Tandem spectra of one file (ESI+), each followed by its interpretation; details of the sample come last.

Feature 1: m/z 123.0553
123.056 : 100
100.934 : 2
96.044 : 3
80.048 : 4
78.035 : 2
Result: Peaks explained: 96.044 C5H6NO+, 80.048 C5H6N+. C6H7N2O+; most likely C6H6N2O as [M+H]+. No structure assigned. Retention time: 10.0 min.
Ranked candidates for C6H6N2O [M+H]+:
- Nicotinamide, NC(=O)c1cccnc1 32%
- Isonicotinamide, NC(=O)c1ccncc1 15%
- other 53%

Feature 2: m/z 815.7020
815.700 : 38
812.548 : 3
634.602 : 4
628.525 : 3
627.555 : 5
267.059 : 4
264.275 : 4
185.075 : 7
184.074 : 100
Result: [M+H]+ of SM 42:1;O2, C47H95N2O6P (rule-based lipid annotation). Retention time: 10.7 min.

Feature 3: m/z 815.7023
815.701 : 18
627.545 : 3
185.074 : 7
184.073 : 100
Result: [M+H]+ of SM 42:1;O2, C47H95N2O6P (rule-based lipid annotation). Retention time: 10.7 min.

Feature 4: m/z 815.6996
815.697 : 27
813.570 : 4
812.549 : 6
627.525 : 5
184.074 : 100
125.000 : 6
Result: [M+H]+ of SM 42:1;O2, C47H95N2O6P (rule-based lipid annotation). Retention time: 10.8 min.

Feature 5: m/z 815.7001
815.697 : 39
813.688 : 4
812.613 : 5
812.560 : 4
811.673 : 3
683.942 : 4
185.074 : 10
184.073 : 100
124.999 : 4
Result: Fragments are those of a sphingomyelin. Mass fits SM 42:1;O2, C47H95N2O6P, as [M+H]+. Retention time: 10.8 min.

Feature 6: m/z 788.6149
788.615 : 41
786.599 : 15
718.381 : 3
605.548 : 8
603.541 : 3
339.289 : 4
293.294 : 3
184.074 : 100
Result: Main product ions: 605.548 C39H73O4+, 339.289 C21H39O3+. PC 36:1, C44H86NO8P, [M+H]+; phosphatidylcholine by its class-specific fragments. Retention time: 11.0 min.

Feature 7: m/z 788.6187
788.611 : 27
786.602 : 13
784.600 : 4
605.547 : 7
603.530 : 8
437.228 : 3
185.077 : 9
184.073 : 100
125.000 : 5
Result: Fragment formulas: 603.530 C39H71O4+, 184.073 C5H15NO4P+. Fragments are those of a phosphatidylcholine. Mass fits PC 36:1, C44H86NO8P, as [M+H]+. Only the total of carbons and double bonds is known. Retention time: 11.2 min.

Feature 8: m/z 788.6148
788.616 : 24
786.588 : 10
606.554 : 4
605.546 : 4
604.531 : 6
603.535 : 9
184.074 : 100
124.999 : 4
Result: Lipid: PC 36:1 (C44H86NO8P, [M+H]+). Retention time: 11.2 min.

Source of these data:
Acquired on: maXis
Sample metadata: run type: blank
Project: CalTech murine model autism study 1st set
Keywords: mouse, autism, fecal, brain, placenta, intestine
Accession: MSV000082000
